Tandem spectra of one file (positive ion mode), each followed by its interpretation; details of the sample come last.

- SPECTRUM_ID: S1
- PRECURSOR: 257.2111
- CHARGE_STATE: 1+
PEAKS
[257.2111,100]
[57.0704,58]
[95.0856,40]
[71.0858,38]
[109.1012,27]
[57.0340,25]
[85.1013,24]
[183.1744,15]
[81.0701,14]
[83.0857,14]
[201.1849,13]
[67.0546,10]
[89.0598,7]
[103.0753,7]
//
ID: The ion is C15H29O3+. Likely class: Glycerolipids. Confidence 1.00. RT 7.0 min.
Peaks: 57.0340: C3H5O+; 57.0704: C4H9+; 67.0546: C5H7+; 71.0858: C5H11+; 81.0701: C6H9+; 83.0857: C6H11+; 85.1013: C6H13+; 95.0856: C7H11+; 103.0753: C5H11O2+; 109.1012: C8H13+; 183.1744: C12H23O+ (loss of C3H6O2); 201.1849: C12H25O2+ (loss of C3H4O); 257.2111: C15H29O3+ (precursor)

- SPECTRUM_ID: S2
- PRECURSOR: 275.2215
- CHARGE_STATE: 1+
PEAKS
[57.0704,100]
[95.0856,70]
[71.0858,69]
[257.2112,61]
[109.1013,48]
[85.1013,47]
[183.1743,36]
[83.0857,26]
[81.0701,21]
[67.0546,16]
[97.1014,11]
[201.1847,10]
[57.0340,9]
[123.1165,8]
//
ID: Lipid MG 12:0 (C15H30O4, [M+H]+); chains and positions are not fixed. Confidence 0.95. RT 7.0 min.
Peaks: 57.0340: C3H5O+; 57.0704: C4H9+; 67.0546: C5H7+; 71.0858: C5H11+; 81.0701: C6H9+; 83.0857: C6H11+; 85.1013: C6H13+; 95.0856: C7H11+; 97.1014: C7H13+; 109.1013: C8H13+; 123.1165: C9H15+; 183.1743: C12H23O+ (loss of C3H8O3); 201.1847: C12H25O2+ (loss of C3H6O2); 257.2112: C15H29O3+ (loss of H2O)

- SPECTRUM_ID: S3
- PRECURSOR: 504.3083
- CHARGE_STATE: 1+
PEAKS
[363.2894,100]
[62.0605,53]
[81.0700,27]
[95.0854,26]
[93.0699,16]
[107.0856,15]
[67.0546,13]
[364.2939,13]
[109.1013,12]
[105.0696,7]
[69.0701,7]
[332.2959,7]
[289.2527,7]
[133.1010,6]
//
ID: [M+H]+ of LPE 20:3, C25H46NO7P (rule-based lipid annotation). RT 7.0 min.
Peaks: 62.0605: C2H8NO+; 67.0546: C5H7+; 69.0701: C5H9+; 81.0700: C6H9+; 93.0699: C7H9+; 95.0854: C7H11+; 105.0696: C8H9+; 107.0856: C8H11+; 109.1013: C8H13+; 133.1010: C10H13+; 289.2527: C20H33O+; 332.2959: C22H38NO+; 363.2894: C23H39O3+

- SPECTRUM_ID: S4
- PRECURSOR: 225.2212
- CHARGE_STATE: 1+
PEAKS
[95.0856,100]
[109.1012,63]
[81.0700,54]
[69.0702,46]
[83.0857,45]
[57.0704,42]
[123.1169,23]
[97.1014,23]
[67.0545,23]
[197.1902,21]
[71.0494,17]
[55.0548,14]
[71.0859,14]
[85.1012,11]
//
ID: The ion is C15H29O+. Confidence 1.00. RT 7.0 min.
Peaks: 55.0548: C4H7+; 57.0704: C4H9+; 67.0545: C5H7+; 69.0702: C5H9+; 71.0494: C4H7O+; 71.0859: C5H11+; 81.0700: C6H9+; 83.0857: C6H11+; 85.1012: C6H13+; 95.0856: C7H11+; 97.1014: C7H13+; 109.1012: C8H13+; 123.1169: C9H15+; 197.1902: C13H25O+ (loss of C2H4)

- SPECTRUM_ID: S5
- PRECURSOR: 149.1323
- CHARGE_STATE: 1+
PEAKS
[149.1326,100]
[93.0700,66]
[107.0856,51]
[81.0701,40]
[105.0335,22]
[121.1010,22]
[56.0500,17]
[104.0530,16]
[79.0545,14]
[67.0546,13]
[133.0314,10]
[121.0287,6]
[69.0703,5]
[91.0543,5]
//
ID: The ion is C11H17+. Confidence 1.00. RT 7.0 min.
Peaks: 67.0546: C5H7+ (loss of C6H10); 69.0703: C5H9+ (loss of C6H8); 79.0545: C6H7+ (loss of C5H10); 81.0701: C6H9+ (loss of C5H8); 91.0543: C7H7+ (loss of C4H10); 93.0700: C7H9+ (loss of C4H8); 107.0856: C8H11+ (loss of C3H6); 121.1010: C9H13+ (loss of C2H4); 149.1326: C11H17+ (precursor)

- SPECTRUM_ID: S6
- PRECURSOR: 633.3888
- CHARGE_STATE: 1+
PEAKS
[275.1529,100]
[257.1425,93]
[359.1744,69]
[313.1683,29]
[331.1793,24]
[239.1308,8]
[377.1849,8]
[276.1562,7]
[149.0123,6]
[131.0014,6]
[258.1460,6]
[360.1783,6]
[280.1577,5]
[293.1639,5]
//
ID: Not annotated. RT 7.1 min.

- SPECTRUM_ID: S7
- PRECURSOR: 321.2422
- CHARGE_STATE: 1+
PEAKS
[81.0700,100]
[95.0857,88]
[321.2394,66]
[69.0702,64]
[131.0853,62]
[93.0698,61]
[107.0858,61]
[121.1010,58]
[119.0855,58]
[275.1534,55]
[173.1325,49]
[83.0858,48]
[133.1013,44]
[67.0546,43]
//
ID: No annotation. RT 7.1 min.

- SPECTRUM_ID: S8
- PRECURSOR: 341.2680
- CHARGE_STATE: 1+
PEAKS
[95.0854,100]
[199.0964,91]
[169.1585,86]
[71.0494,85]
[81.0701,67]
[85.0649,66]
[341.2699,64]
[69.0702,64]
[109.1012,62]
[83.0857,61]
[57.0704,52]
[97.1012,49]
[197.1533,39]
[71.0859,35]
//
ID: The ion is C20H37O4+. Confidence 1.00. RT 7.2 min.
Peaks: 57.0704: C4H9+; 69.0702: C5H9+; 71.0494: C4H7O+; 71.0859: C5H11+; 81.0701: C6H9+; 83.0857: C6H11+; 85.0649: C5H9O+; 95.0854: C7H11+; 97.1012: C7H13+; 109.1012: C8H13+; 169.1585: C11H21O+; 197.1533: C12H21O2+; 199.0964: C10H15O4+; 341.2699: C20H37O4+ (precursor)

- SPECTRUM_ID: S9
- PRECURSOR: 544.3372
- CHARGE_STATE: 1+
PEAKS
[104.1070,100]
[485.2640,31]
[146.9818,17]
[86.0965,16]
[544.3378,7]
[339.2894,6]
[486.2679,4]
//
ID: LPC 18:1, C26H52NO7P, [M+Na]+ (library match). Belongs to lysophosphatidylcholine. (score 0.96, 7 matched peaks). RT 7.2 min.
Peaks: 86.0965: C5H12N+; 104.1070: C5H14NO+; 146.9818: C2H5NaO4P+; 339.2894: C21H39O3+; 485.2640: C23H43NaO7P+ (loss of C3H9N); 544.3378: C26H52NNaO7P+ (precursor)

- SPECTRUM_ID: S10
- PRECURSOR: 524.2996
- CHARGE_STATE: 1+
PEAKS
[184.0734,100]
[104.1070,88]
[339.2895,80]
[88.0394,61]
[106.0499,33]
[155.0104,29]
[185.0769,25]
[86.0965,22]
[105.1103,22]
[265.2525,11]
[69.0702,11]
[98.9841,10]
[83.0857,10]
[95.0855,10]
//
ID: Lipid LPS 18:1 (C24H46NO9P, [M+H]+); chains and positions are not fixed. Confidence 0.91. RT 7.2 min.
Peaks: 69.0702: C5H9+; 83.0857: C6H11+; 86.0965: C5H12N+; 88.0394: C3H6NO2+; 95.0855: C7H11+; 98.9841: H4O4P+; 104.1070: C5H14NO+; 106.0499: C3H8NO3+; 155.0104: C3H8O5P+; 184.0734: C5H15NO4P+; 265.2525: C18H33O+; 339.2895: C21H39O3+

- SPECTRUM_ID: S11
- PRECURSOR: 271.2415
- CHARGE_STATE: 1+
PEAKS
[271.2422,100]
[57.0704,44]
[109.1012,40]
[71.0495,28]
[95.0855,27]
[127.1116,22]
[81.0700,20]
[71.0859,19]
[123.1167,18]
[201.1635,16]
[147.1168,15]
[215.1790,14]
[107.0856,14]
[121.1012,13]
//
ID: The ion is C20H31+. Confidence 1.00. RT 7.2 min.
Peaks: 57.0704: C4H9+; 71.0859: C5H11+; 81.0700: C6H9+; 95.0855: C7H11+; 107.0856: C8H11+; 109.1012: C8H13+; 121.1012: C9H13+; 123.1167: C9H15+; 147.1168: C11H15+; 201.1635: C15H21+ (loss of C5H10); 215.1790: C16H23+ (loss of C4H8); 271.2422: C20H31+ (precursor)

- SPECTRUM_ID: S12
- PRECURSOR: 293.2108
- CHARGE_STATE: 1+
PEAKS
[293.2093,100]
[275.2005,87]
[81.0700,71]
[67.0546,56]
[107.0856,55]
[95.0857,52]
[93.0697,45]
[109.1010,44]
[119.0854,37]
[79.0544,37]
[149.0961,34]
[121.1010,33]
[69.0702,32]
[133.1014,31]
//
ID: FA 18:2;O3, C18H32O5, [M+H-2H2O]+ (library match). (fatty acid). RT 7.2 min.
Peaks: 67.0546: C5H7+; 69.0702: C5H9+; 79.0544: C6H7+; 81.0700: C6H9+; 93.0697: C7H9+; 95.0857: C7H11+; 107.0856: C8H11+; 109.1010: C8H13+; 119.0854: C9H11+; 121.1010: C9H13+; 133.1014: C10H13+; 149.0961: C10H13O+; 275.2005: C18H27O2+ (loss of H2O); 293.2093: C18H29O3+ (precursor)

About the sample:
Source given for the study: food fermentation metagenome
Mass spectrometer: Q Exactive
Preparation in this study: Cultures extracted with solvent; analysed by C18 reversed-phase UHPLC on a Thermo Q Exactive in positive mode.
Method: C18 RP-UHPLC positive, Q Exactive
Project: cheese cultures - Jan 2018
Tags: cheese, bacteria, fungi, untargeted
Accession: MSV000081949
